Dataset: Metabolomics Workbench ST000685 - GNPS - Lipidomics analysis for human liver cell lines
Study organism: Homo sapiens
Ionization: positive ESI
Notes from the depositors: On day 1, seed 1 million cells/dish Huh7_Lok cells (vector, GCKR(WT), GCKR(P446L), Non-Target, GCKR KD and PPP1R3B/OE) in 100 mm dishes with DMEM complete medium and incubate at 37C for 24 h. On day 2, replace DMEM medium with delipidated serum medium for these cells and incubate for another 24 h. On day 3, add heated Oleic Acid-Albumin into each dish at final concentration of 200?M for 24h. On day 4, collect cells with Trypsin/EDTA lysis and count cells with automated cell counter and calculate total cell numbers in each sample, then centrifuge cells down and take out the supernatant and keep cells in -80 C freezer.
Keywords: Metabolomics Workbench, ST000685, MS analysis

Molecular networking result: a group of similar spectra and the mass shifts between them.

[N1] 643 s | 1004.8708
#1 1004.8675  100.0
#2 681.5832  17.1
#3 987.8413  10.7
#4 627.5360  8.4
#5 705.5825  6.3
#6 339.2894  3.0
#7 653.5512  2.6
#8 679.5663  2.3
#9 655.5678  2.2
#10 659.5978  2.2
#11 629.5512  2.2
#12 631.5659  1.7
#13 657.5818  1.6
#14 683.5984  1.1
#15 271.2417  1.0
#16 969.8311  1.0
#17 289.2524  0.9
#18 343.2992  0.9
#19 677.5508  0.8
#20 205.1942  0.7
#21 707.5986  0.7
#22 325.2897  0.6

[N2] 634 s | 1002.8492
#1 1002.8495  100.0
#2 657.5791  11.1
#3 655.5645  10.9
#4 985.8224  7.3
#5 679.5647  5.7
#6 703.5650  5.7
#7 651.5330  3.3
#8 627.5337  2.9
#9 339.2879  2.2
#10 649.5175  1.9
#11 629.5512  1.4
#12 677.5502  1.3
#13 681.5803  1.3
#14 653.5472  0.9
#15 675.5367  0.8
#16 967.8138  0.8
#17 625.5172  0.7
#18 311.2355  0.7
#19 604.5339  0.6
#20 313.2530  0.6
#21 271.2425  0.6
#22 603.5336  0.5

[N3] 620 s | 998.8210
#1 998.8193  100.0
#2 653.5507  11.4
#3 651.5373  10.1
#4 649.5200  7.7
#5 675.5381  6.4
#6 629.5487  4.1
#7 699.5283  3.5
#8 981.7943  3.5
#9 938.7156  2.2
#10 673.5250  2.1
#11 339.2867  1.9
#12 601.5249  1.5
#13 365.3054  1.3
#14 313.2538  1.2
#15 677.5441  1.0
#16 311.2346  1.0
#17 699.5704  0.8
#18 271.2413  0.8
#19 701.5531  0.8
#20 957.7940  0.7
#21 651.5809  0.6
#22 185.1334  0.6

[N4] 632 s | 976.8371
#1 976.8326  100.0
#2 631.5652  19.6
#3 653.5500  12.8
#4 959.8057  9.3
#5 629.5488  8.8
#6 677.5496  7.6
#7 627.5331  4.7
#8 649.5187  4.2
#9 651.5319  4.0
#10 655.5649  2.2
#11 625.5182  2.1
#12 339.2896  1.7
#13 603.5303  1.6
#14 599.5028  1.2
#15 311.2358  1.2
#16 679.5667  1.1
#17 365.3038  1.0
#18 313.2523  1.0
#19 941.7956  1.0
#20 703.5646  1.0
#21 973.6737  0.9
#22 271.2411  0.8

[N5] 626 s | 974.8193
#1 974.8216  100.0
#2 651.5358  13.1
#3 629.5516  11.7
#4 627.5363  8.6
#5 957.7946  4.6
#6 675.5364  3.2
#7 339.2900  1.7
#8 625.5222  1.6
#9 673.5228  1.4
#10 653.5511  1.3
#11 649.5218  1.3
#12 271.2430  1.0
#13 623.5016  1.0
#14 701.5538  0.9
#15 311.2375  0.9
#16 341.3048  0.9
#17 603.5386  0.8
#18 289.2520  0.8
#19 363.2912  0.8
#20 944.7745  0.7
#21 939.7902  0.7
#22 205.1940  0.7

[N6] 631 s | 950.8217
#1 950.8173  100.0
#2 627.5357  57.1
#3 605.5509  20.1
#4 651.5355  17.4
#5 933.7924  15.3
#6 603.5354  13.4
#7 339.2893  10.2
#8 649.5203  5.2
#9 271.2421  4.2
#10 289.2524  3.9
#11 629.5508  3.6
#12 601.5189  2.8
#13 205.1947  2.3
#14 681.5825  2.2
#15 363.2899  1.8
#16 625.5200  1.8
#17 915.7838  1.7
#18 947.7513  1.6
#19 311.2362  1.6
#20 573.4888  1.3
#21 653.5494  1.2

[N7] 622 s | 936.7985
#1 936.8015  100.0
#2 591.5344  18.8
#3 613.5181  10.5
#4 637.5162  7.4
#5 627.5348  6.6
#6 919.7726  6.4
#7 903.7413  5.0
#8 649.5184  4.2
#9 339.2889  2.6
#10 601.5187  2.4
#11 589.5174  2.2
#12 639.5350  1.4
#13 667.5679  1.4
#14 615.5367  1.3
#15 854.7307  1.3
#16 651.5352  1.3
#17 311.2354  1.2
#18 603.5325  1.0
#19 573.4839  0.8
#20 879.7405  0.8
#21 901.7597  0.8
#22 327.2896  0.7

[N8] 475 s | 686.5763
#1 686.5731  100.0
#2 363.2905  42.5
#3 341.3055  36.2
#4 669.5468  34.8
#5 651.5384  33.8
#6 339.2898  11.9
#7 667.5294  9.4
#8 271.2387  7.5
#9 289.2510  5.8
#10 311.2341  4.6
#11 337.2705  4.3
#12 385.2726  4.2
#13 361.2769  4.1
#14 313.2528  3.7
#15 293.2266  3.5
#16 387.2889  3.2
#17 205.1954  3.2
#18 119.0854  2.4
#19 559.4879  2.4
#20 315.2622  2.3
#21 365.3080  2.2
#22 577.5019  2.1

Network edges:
N1 vs N6: delta m/z 54.0491, +C4H6
N5 vs N6: delta m/z 23.9976, +C2
N4 vs N6: delta m/z 26.0154, +C2H2
N2 vs N6: delta m/z 52.0275, +C4H4
N6 vs N8: delta m/z 264.2454, +C18H32O
N6 vs N7: delta m/z 14.0233, +CH2
N3 vs N6: delta m/z 47.9993, +C4

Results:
N1: Lipid: TG 62:8 (C65H110O6, [M+NH4]+).
N6: Level 3: TG 58:7 | C61H104O6 | [M+NH4]+.
N5: Lipid: TG 60:9 (C63H104O6, [M+NH4]+).
N4: Lipid: TG 60:8 (C63H106O6, [M+NH4]+).
N2: [M+NH4]+ of TG 62:9, C65H108O6 (rule-based lipid annotation). Only the total of carbons and double bonds is known.
N8: Lipid: DG 40:6 (C43H72O5, [M+NH4]+).
N7: Lipid: TG 57:7 (C60H102O6, [M+NH4]+).
N3: Formula only (level 4): ion C65H108NO6+; adduct uncertain.
